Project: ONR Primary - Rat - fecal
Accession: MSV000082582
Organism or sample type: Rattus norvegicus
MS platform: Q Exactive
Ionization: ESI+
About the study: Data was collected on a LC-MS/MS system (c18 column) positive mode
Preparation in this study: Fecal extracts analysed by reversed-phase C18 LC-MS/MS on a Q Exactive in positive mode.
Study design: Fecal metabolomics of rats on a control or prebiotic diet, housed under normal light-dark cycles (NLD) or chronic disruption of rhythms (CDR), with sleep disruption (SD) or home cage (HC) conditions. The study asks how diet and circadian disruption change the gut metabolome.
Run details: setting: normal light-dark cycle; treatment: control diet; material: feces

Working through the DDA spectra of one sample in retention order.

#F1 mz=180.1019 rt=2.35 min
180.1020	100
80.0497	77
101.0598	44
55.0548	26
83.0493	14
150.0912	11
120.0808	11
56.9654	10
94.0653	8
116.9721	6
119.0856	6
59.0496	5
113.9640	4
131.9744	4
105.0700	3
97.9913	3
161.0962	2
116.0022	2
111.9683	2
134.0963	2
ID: Ion formula C10H14NO2+; adduct and structure open.
Annotated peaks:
  180.1020 precursor
  150.0912 C9H12NO+ (CH2O lost)
  120.0808 C8H10N+ (C2H4O2 lost)
  119.0856 C9H11+ (CH3NO2 lost)
  105.0700 C8H9+ (C2H5NO2 lost)
  101.0598 C5H9O2+ (C5H5N lost)
  94.0653 C6H8N+ (C4H6O2 lost)
  83.0493 C5H7O+ (C5H7NO lost)
  80.0497 C5H6N+ (C5H8O2 lost)
  59.0496 C3H7O+ (C7H7NO lost)
  55.0548 C4H7+ (C6H7NO2 lost)

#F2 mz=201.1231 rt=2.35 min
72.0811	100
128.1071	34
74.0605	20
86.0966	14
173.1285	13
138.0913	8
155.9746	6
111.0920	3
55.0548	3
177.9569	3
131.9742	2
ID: Ion formula C9H17N2O3+; adduct and structure open. Class: Carboxylic acids and derivatives.
Annotated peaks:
  173.1285 C8H17N2O2+ (CO lost)
  138.0913 C8H12NO+ (CH5NO2 lost)
  128.1071 C7H14NO+ (C2H3NO2 lost)
  86.0966 C5H12N+ (C4H5NO3 lost)
  74.0605 C3H8NO+ (C6H9NO2 lost)
  72.0811 C4H10N+ (C5H7NO3 lost)
Candidates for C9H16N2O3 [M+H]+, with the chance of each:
  3-[(1R)-1-hydroxyethyl]-6-propan-2-ylpiperazine-2,5-dione, CC(C)C1NC(=O)C(C(C)O)NC1=O, p=18%
  something else, p=82%

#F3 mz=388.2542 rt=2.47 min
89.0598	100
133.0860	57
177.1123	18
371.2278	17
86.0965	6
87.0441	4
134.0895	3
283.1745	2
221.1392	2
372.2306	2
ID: C16H34O9, seen as [M+NH4]+; assigned to Octaethylene glycol, OCCOCCOCCOCCOCCOCCOCCOCCO.
Annotated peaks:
  371.2278 C16H35O9+ (NH3 lost)
  177.1123 C8H17O4+ (piece *CCOCCOCCOCCO)
  133.0860 C6H13O3+ (piece *CCOCCOCCO)
  89.0598 C4H9O2+ (piece *CCOCCO)
  87.0441 C4H7O2+
Candidates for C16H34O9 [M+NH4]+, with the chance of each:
  Octaethylene glycol, OCCOCCOCCOCCOCCOCCOCCOCCO, p=90%
  something else, p=10%

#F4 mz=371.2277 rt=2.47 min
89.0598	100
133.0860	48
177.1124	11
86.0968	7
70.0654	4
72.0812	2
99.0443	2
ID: C16H34O9, seen as [M+H]+; assigned to Octaethylene glycol, OCCOCCOCCOCCOCCOCCOCCOCCO.
Annotated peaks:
  177.1124 C8H17O4+ (piece *CCOCCOCCOCCO)
  133.0860 C6H13O3+ (piece *CCOCCOCCO)
  89.0598 C4H9O2+ (piece *CCOCCO)
Candidates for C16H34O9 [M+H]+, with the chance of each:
  Octaethylene glycol, OCCOCCOCCOCCOCCOCCOCCOCCO, p=91%
  something else, p=9%

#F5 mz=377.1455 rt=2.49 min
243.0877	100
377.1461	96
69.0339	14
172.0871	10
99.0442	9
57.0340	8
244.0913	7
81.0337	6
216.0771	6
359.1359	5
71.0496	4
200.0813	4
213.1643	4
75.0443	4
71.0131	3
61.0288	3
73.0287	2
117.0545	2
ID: Neutral formula C17H20N4O6 ([M+H]+); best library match Riboflavin, SMILES Cc1cc2nc3c(O)nc(=O)nc-3n(CC(O)C(O)C(O)CO)c2cc1C.
Annotated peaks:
  377.1461 precursor
  359.1359 C17H19N4O5+ (H2O lost)
  243.0877 C12H11N4O2+ (piece *n1c2nc(=O)nc(O)c-2nc2cc(C)c(C)cc21)
  216.0771 C11H10N3O2+ (C6H11NO4 lost)
  200.0813 C11H10N3O+ (C6H11NO5 lost)
  172.0871 C10H10N3+
  117.0545 C5H9O3+
  99.0442 C5H7O2+
  81.0337 C5H5O+
  75.0443 C3H7O2+
  73.0287 C3H5O2+
  71.0496 C4H7O+
  71.0131 C3H3O2+
  69.0339 C4H5O+
  61.0288 C2H5O2+
  57.0340 C3H5O+

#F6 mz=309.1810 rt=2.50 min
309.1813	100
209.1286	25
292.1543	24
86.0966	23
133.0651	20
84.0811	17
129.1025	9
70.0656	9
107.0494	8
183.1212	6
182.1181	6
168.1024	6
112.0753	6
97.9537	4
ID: Tentative composition C16H25N2O4+.
Annotated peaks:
  309.1813 precursor
  292.1543 C16H22NO4+ (NH3 lost)
  209.1286 C11H17N2O2+ (C5H8O2 lost)
  182.1181 C10H16NO2+ (C6H9NO2 lost)
  168.1024 C9H14NO2+ (C7H11NO2 lost)
  133.0651 C9H9O+ (C7H16N2O3 lost)
  129.1025 C6H13N2O+ (C10H12O3 lost)
  112.0753 C6H10NO+ (C10H15NO3 lost)
  107.0494 C7H7O+
  86.0966 C5H12N+
  84.0811 C5H10N+
  70.0656 C4H8N+

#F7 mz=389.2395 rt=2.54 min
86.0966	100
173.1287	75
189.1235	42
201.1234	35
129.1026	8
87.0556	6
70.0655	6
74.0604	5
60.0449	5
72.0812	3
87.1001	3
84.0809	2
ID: Ion C17H33N4O6+, likely [M+H]+ of C17H32N4O6; structure open.
Annotated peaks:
  201.1234 C9H17N2O3+ (C8H16N2O3 lost)
  189.1235 C8H17N2O3+
  173.1287 C8H17N2O2+
  129.1026 C6H13N2O+
  87.0556 C3H7N2O+
  86.0966 C5H12N+
  74.0604 C3H8NO+
  70.0655 C4H8N+
  60.0449 C2H6NO+
Candidates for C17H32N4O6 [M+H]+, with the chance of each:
  CC(C)CC(NC(=O)C(N)CO)C(=O)NC(CC(C)C)C(=O)NCC(=O)O (in silico), p=12%
  CCC(C)C(NC(=O)C(N)CO)C(=O)NC(CC(C)C)C(=O)NCC(=O)O (in silico), p=3%
  something else, p=85%

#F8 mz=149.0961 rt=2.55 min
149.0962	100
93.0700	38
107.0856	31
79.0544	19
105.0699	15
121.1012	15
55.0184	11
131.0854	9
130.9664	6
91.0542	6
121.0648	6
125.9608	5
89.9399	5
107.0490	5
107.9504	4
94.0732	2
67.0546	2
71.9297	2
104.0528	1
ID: Ion formula C10H13O+; adduct and structure open.
Annotated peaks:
  149.0962 precursor
  131.0854 C10H11+ (H2O lost)
  121.1012 C9H13+ (CO lost)
  121.0648 C8H9O+ (C2H4 lost)
  107.0856 C8H11+ (C2H2O lost)
  107.0490 C7H7O+ (C3H6 lost)
  105.0699 C8H9+ (C2H4O lost)
  93.0700 C7H9+ (C3H4O lost)
  91.0542 C7H7+ (C3H6O lost)
  79.0544 C6H7+ (C4H6O lost)
  67.0546 C5H7+ (C5H6O lost)
  55.0184 C3H3O+ (C7H10 lost)
Candidates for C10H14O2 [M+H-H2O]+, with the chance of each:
  4-cyclohexa-1,5-dien-1-ylbutanoic acid, O=C(O)CCCC1=CCCC=C1, p=4%
  something else, p=96%

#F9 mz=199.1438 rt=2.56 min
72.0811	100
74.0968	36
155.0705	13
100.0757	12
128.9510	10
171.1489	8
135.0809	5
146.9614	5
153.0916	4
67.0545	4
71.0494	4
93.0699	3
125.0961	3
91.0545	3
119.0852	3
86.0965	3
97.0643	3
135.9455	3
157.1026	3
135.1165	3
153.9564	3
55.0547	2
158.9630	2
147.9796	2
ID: Ion formula C10H19N2O2+; adduct and structure open.
Annotated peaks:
  171.1489 C9H19N2O+ (CO lost)
  153.0916 C9H13O2+ (CH6N2 lost)
  135.0809 C9H11O+ (CH8N2O lost)
  100.0757 C5H10NO+ (C5H9NO lost)
  74.0968 C4H12N+ (C6H7NO2 lost)
  72.0811 C4H10N+ (C6H9NO2 lost)
Candidates, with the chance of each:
  3,6-Diisopropylpiperazine-2,5-dione, CC(C)C1NC(=O)C(C(C)C)NC1=O as [M+H]+, p=18%
  3-propan-2-yl-6-propylpiperazine-2,5-dione, CCCC1NC(=O)C(C(C)C)NC1=O as [M+H]+, p=4%
  Valylvaline, CC(C)C(N)C(=O)NC(C(=O)O)C(C)C as [M+H-H2O]+, p=4%
  something else, p=74%

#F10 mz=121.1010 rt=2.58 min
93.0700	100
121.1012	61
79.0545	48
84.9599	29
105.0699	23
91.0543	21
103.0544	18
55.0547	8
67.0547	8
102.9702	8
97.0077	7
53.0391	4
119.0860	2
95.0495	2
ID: Ion formula C9H13+; adduct and structure open.
Annotated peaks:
  121.1012 precursor
  105.0699 C8H9+ (CH4 lost)
  93.0700 C7H9+ (C2H4 lost)
  91.0543 C7H7+ (C2H6 lost)
  79.0545 C6H7+ (C3H6 lost)
  67.0547 C5H7+ (C4H6 lost)
  55.0547 C4H7+ (C5H6 lost)

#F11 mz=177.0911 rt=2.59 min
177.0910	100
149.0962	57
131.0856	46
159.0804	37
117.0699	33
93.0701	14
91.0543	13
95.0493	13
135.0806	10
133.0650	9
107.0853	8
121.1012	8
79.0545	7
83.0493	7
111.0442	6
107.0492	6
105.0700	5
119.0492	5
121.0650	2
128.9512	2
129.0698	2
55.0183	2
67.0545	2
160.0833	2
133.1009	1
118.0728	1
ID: Ion C11H13O2+, likely [M+H]+ of C11H12O2; structure open.
Annotated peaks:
  177.0910 precursor
  159.0804 C11H11O+ (H2O lost)
  149.0962 C10H13O+ (CO lost)
  135.0806 C9H11O+ (C2H2O lost)
  133.0650 C9H9O+ (C2H4O lost)
  131.0856 C10H11+ (CH2O2 lost)
  121.1012 C9H13+ (C2O2 lost)
  119.0492 C8H7O+ (C3H6O lost)
  117.0699 C9H9+ (C2H4O2 lost)
  111.0442 C6H7O2+ (C5H6 lost)
  107.0853 C8H11+ (C3H2O2 lost)
  107.0492 C7H7O+ (C4H6O lost)
  105.0700 C8H9+ (C3H4O2 lost)
  95.0493 C6H7O+ (C5H6O lost)
  93.0701 C7H9+ (C4H4O2 lost)
  91.0543 C7H7+ (C4H6O2 lost)
  83.0493 C5H7O+ (C6H6O lost)
  79.0545 C6H7+ (C5H6O2 lost)
Candidates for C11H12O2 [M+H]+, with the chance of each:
  tetracyclo[6.3.0.02,6.05,9]undecane-3,11-dione, O=C1CC2C3CC(=O)C4C3CC2C14, p=6%
  2,3a,5,6,7,7a-hexahydro-1H-cyclopenta[a]pentalene-3,4-dione, O=C1CCC2=C1C1C(=O)CCC1C2, p=4%
  something else, p=90%

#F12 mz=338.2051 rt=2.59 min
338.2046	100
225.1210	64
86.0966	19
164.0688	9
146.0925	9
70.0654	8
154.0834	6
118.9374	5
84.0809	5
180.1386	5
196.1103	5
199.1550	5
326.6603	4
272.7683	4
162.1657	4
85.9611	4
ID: Ion C15H29N3NaO4+, likely [M+Na]+ of C15H29N3O4; structure open.
Annotated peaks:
  338.2046 precursor
  225.1210 C9H18N2NaO3+ (C6H11NO lost)
  180.1386 C11H18NO+ (C4H11N2NaO3 lost)
  164.0688 C7H11NNaO2+ (C8H18N2O2 lost)
  154.0834 C6H13NNaO2+ (C9H16N2O2 lost)
  146.0925 C5H12N3O2+ (C10H17NaO2 lost)
  86.0966 C5H12N+
  84.0809 C5H10N+
  70.0654 C4H8N+

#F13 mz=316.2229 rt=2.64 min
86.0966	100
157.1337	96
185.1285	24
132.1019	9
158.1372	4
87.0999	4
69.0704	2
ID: Ion C15H30N3O4+, likely [M+H]+ of C15H29N3O4; structure open.
Annotated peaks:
  185.1285 C9H17N2O2+ (C6H13NO2 lost)
  157.1337 C8H17N2O+ (C7H13NO3 lost)
  132.1019 C6H14NO2+ (C9H16N2O2 lost)
  86.0966 C5H12N+
Candidates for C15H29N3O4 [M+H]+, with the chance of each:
  Ala-Ile-Ile, CCC(C)C(NC(=O)C(NC(=O)C(C)N)C(C)CC)C(=O)O, p=8%
  Ala-Ile-Leu, CCC(C)C(NC(=O)C(C)N)C(=O)NC(CC(C)C)C(=O)O, p=6%
  Ala-Leu-Ile, CCC(C)C(NC(=O)C(CC(C)C)NC(=O)C(C)N)C(=O)O, p=5%
  Ala-Leu-Leu, CC(C)CC(NC(=O)C(CC(C)C)NC(=O)C(C)N)C(=O)O, p=3%
  something else, p=78%

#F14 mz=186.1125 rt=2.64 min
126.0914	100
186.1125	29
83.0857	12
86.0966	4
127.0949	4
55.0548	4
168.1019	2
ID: Ion formula C9H16NO3+; adduct and structure open.
Annotated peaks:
  186.1125 precursor
  126.0914 C7H12NO+ (C2H4O2 lost)
  86.0966 C5H12N+ (C4H4O3 lost)
  83.0857 C6H11+ (C3H5NO3 lost)

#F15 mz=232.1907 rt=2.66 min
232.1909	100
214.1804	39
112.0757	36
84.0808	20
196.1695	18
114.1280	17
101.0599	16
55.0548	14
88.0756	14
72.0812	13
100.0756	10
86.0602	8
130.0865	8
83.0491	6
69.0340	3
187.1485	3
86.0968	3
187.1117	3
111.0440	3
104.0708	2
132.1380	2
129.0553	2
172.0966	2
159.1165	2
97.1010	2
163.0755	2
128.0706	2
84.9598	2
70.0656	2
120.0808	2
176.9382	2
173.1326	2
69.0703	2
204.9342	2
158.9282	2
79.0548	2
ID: Ion C12H26NO3+, likely [M+H]+ of C12H25NO3; structure open.
Annotated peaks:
  232.1909 precursor
  214.1804 C12H24NO2+ (H2O lost)
  196.1695 C12H22NO+ (2 H2O lost)
  132.1380 C7H18NO+ (C5H8O2 lost)
  130.0865 C6H12NO2+ (C6H14O lost)
  120.0808 C8H10N+ (C4H16O3 lost)
  114.1280 C7H16N+ (C5H10O3 lost)
  112.0757 C6H10NO+ (C6H16O2 lost)
  111.0440 C6H7O2+ (C6H19NO lost)
  104.0708 C4H10NO2+ (C8H16O lost)
  101.0599 C5H9O2+ (C7H17NO lost)
  100.0756 C5H10NO+ (C7H16O2 lost)
  97.1010 C7H13+ (C5H13NO3 lost)
  88.0756 C4H10NO+ (C8H16O2 lost)
  86.0968 C5H12N+ (C7H14O3 lost)
  86.0602 C4H8NO+ (C8H18O2 lost)
  84.0808 C5H10N+ (C7H16O3 lost)
  83.0491 C5H7O+ (C7H19NO2 lost)
  79.0548 C6H7+ (C6H19NO3 lost)
  72.0812 C4H10N+ (C8H16O3 lost)
  70.0656 C4H8N+ (C8H18O3 lost)
  69.0703 C5H9+ (C7H17NO3 lost)
  69.0340 C4H5O+ (C8H21NO2 lost)
  55.0548 C4H7+ (C8H19NO3 lost)

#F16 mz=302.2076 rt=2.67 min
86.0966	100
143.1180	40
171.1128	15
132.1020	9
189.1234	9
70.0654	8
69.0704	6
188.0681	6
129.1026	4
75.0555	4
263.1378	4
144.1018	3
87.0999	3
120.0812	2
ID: Ion C14H28N3O4+, likely [M+H]+ of C14H27N3O4; structure open.
Annotated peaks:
  189.1234 C8H17N2O3+ (C6H11NO lost)
  171.1128 C8H15N2O2+ (C6H13NO2 lost)
  143.1180 C7H15N2O+ (C7H13NO3 lost)
  132.1020 C6H14NO2+ (C8H14N2O2 lost)
  129.1026 C6H13N2O+ (C8H15NO3 lost)
  86.0966 C5H12N+
  70.0654 C4H8N+
  69.0704 C5H9+

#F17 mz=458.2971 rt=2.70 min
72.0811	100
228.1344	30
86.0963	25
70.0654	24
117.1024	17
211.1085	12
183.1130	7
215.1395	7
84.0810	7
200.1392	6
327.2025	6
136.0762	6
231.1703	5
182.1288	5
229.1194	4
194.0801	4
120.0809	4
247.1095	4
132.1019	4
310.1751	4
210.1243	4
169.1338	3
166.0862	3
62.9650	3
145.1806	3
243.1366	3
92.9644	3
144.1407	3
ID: Ion C21H40N5O6+, likely [M+H]+ of C21H39N5O6; structure open.
Annotated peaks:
  327.2025 C15H27N4O4+ (C6H13NO2 lost)
  231.1703 C11H23N2O3+
  229.1194 C10H17N2O4+
  228.1344 C10H18N3O3+
  215.1395 C10H19N2O3+
  211.1085 C10H15N2O3+
  200.1392 C9H18N3O2+
  183.1130 C9H15N2O2+
  182.1288 C9H16N3O+
  136.0762 C8H10NO+
  132.1019 C6H14NO2+
  120.0809 C8H10N+
  117.1024 C5H13N2O+
  86.0963 C5H12N+
  84.0810 C5H10N+
  72.0811 C4H10N+
  70.0654 C4H8N+
Candidates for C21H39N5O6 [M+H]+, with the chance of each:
  CC(C)CC(NC(=O)C(NC(=O)C(CCC(N)=O)NC(=O)C(N)C(C)C)C(C)C)C(=O)O (in silico), p=7%
  CCC(C)C(NC(=O)C(NC(=O)C(CCC(N)=O)NC(=O)C(N)C(C)C)C(C)C)C(=O)O (in silico), p=3%
  something else, p=90%

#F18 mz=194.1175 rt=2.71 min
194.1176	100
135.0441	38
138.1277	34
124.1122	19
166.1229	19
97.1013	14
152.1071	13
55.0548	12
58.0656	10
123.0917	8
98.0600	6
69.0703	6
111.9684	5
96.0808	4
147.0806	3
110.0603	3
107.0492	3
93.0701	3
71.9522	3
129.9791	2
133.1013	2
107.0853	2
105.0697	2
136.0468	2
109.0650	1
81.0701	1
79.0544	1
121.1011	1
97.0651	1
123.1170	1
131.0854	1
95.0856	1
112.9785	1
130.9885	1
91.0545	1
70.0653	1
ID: Ion formula C11H16NO2+; adduct and structure open.
Annotated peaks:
  194.1176 precursor
  166.1229 C10H16NO+ (CO lost)
  152.1071 C9H14NO+ (C2H2O lost)
  147.0806 C10H11O+ (CH5NO lost)
  138.1277 C9H16N+ (C2O2 lost)
  135.0441 C8H7O2+ (C3H9N lost)
  133.1013 C10H13+ (CH3NO2 lost)
  124.1122 C8H14N+ (C3H2O2 lost)
  110.0603 C6H8NO+ (C5H8O lost)
  107.0853 C8H11+ (C3H5NO2 lost)
  107.0492 C7H7O+ (C4H9NO lost)
  105.0697 C8H9+ (C3H7NO2 lost)
  98.0600 C5H8NO+ (C6H8O lost)
  97.1013 C7H13+ (C4H3NO2 lost)
  96.0808 C6H10N+ (C5H6O2 lost)
  93.0701 C7H9+ (C4H7NO2 lost)
  69.0703 C5H9+ (C6H7NO2 lost)
  58.0656 C3H8N+ (C8H8O2 lost)
  55.0548 C4H7+ (C7H9NO2 lost)
